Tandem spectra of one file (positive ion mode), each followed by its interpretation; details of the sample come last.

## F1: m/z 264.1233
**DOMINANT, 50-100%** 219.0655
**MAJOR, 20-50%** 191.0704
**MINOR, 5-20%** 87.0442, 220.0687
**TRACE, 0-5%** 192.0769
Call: The ion is C14H18NO4+. Observed at 3.3 min.
Fragment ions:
87.0442 C4H7O2+
191.0704 C11H11O3+
219.0655 C12H11O4+

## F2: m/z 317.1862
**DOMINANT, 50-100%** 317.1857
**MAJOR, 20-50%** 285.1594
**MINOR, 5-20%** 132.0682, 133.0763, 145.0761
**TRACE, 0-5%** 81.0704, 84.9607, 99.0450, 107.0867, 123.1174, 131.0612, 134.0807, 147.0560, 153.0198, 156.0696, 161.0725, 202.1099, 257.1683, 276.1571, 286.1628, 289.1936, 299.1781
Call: C18H25N2O3+; most likely C18H24N2O3 as [M+H]+. No structure assigned. Observed at 3.4 min.
Possible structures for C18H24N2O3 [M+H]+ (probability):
Amquinate, CCCc1cc2c(O)c(C(=O)OC)cnc2cc1N(CC)CC: 0.46
not listed: 0.54
Fragment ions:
81.0704 C6H9+
99.0450 C5H7O2+
132.0682 C8H8N2+•
133.0763 C8H9N2+
145.0761 C9H9N2+
147.0560 C8H7N2O+
285.1594 C17H21N2O2+
317.1857 C18H25N2O3+ precursor

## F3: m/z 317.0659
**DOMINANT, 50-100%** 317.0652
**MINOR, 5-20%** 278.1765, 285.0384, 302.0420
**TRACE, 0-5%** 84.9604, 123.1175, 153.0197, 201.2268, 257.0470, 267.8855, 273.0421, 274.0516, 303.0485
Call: The ion is C16H13O7+. Likely class: Flavonoids. Observed at 3.8 min.
Fragment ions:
285.0384 C15H9O6+
302.0420 C15H10O7+•
303.0485 C15H11O7+
317.0652 C16H13O7+ precursor

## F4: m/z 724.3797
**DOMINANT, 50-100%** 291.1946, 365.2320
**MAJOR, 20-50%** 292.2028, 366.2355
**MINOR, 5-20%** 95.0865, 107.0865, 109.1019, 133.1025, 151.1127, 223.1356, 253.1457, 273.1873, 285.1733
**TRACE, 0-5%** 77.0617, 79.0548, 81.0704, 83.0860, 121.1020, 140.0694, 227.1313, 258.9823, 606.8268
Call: Best formula C41H47F2N7O3 as [M+H]+; not identified further. Observed at 3.9 min.
Fragment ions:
81.0704 C6H9+
83.0860 C6H11+
95.0865 C7H11+
109.1019 C8H13+
133.1025 C7H14FO+

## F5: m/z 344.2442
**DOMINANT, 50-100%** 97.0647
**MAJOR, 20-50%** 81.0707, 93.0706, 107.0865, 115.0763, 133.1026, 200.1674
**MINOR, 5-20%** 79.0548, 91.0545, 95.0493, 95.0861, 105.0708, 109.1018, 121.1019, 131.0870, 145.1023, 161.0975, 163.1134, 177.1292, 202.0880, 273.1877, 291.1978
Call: C18H34NO5+; most likely C18H30O5 as [M+NH4]+. No structure assigned. Observed at 3.9 min.
Fragment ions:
79.0548 C6H7+
81.0707 C6H9+
91.0545 C7H7+
93.0706 C7H9+
95.0493 C6H7O+
95.0861 C7H11+
97.0647 C6H9O+
105.0708 C8H9+
107.0865 C8H11+
109.1018 C8H13+
115.0763 C6H11O2+
121.1019 C9H13+

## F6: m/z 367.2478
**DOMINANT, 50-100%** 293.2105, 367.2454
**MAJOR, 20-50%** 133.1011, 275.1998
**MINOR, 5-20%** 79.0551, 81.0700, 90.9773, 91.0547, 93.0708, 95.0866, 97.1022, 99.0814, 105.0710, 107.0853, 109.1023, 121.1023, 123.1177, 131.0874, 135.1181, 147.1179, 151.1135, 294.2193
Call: The ion is C21H35O5+. Observed at 4.3 min.
Fragment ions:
79.0551 C6H7+
81.0700 C6H9+
91.0547 C7H7+
93.0708 C7H9+
95.0866 C7H11+
97.1022 C7H13+
99.0814 C6H11O+
107.0853 C8H11+
123.1177 C9H15+
133.1011 C10H13+
275.1998 C18H27O2+
293.2105 C18H29O3+
294.2193 C18H30O3+•
367.2454 C21H35O5+ precursor

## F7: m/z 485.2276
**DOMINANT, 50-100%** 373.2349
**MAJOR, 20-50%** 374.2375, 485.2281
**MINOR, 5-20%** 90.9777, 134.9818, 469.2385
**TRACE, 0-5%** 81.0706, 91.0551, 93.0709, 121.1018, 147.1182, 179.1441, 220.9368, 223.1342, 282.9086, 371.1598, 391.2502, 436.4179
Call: No confident match or formula. Observed at 4.6 min.

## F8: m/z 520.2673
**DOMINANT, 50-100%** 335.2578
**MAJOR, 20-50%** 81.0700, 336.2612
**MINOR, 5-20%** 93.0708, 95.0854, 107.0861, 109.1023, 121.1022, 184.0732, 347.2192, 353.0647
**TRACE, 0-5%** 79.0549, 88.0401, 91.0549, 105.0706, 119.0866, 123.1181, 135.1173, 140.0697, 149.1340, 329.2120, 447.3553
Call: C24H43NO9P+; most likely C24H42NO9P as [M+H]+. No structure assigned. Likely class: Glycerophospholipids. Observed at 4.8 min.
Fragment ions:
81.0700 C6H9+
93.0708 C7H9+
95.0854 C7H11+
107.0861 C8H11+
121.1022 C9H13+
135.1173 C10H15+
184.0732 C5H15NO4P+
335.2578 C21H35O3+

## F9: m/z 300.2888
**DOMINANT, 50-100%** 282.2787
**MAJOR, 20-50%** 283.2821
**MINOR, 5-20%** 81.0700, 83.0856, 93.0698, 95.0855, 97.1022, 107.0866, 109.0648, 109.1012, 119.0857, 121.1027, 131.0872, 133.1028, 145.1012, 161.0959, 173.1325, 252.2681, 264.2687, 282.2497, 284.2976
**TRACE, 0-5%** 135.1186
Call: The ion is C18H38NO2+. Observed at 5.0 min.
Fragment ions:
81.0700 C6H9+
83.0856 C6H11+
93.0698 C7H9+
95.0855 C7H11+
109.0648 C7H9O+
109.1012 C8H13+
119.0857 C9H11+
252.2681 C17H34N+
264.2687 C18H34N+
282.2787 C18H36NO+

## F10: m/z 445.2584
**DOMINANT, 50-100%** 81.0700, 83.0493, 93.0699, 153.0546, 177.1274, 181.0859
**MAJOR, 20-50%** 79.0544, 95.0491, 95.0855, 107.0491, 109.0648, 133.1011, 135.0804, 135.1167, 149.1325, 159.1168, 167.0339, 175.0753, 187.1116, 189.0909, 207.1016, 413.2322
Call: The ion is C26H37O6+. Observed at 5.3 min.
Fragment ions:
79.0544 C6H7+
81.0700 C6H9+
83.0493 C5H7O+
93.0699 C7H9+
95.0491 C6H7O+
95.0855 C7H11+
107.0491 C7H7O+
109.0648 C7H9O+
133.1011 C10H13+
135.0804 C9H11O+
135.1167 C10H15+
149.1325 C11H17+
153.0546 C8H9O3+
159.1168 C12H15+
167.0339 C8H7O4+
175.0753 C11H11O2+
177.1274 C12H17O+
181.0859 C10H13O3+
187.1116 C13H15O+
189.0909 C12H13O2+
207.1016 C12H15O3+
413.2322 C25H33O5+

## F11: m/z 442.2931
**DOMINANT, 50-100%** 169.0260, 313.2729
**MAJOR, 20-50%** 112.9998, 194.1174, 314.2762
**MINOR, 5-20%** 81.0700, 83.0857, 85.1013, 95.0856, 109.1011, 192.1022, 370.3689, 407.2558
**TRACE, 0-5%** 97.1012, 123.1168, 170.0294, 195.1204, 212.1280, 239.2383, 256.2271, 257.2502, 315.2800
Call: The ion is C20H45NO7P+. Likely class: Glycerophospholipids. Observed at 5.4 min.
Fragment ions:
81.0700 C6H9+
83.0857 C6H11+
85.1013 C6H13+
95.0856 C7H11+
109.1011 C8H13+
112.9998 CH6O4P+
169.0260 C4H10O5P+
192.1022 C11H14NO2+
194.1174 C11H16NO2+
256.2271 C15H30NO2+
313.2729 C19H37O3+
407.2558 C20H40O6P+

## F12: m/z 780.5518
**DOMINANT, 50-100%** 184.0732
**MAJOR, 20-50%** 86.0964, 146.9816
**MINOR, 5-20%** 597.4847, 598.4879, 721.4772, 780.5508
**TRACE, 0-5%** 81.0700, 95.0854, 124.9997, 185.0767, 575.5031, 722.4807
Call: The ion is C42H80NNaO8P+. Likely class: Glycerophospholipids. Observed at 5.5 min.
Fragment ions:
86.0964 C5H12N+
146.9816 C2H5NaO4P+
721.4772 C39H71NaO8P+
780.5508 C42H80NNaO8P+ precursor

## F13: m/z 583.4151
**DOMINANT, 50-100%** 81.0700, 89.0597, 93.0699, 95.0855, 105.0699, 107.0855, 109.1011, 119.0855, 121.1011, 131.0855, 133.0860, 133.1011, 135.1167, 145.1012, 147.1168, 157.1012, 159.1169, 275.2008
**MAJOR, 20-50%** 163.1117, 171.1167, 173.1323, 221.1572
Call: The ion is C40H55O3+. Another ion of the same compound would help confirm this. Observed at 5.6 min.
Fragment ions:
81.0700 C6H9+
93.0699 C7H9+
95.0855 C7H11+
105.0699 C8H9+
107.0855 C8H11+
109.1011 C8H13+
119.0855 C9H11+
121.1011 C9H13+
131.0855 C10H11+
133.1011 C10H13+
135.1167 C10H15+
145.1012 C11H13+
147.1168 C11H15+
157.1012 C12H13+
159.1169 C12H15+
163.1117 C11H15O+
171.1167 C13H15+
173.1323 C13H17+
275.2008 C18H27O2+

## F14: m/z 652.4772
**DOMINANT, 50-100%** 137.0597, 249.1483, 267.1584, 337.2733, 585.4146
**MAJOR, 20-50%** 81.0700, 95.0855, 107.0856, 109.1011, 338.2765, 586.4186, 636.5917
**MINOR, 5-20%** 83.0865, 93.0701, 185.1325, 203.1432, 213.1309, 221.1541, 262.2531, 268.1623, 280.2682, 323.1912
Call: C37H66NO8+; most likely C37H62O8 as [M+NH4]+. No structure assigned. Observed at 5.9 min.
Fragment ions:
81.0700 C6H9+
83.0865 C6H11+
93.0701 C7H9+
95.0855 C7H11+
107.0856 C8H11+
109.1011 C8H13+
137.0597 C8H9O2+
185.1325 C14H17+
203.1432 C14H19O+
221.1541 C14H21O2+
249.1483 C15H21O3+
262.2531 C18H32N+
267.1584 C15H23O4+
337.2733 C21H37O3+
585.4146 C36H57O6+

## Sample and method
Organism or sample type: Zea mays with Bacillus subtilis
Instrument: Q-Exactive
Study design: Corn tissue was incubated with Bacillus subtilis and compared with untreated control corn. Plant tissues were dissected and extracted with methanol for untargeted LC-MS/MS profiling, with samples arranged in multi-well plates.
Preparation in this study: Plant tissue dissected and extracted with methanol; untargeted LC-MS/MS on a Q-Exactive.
Material: corn plant tissue
Treatment: Bacillus subtilis inoculation
Extract: methanol
Title: Corn-Bacillus Interaction V
Keywords: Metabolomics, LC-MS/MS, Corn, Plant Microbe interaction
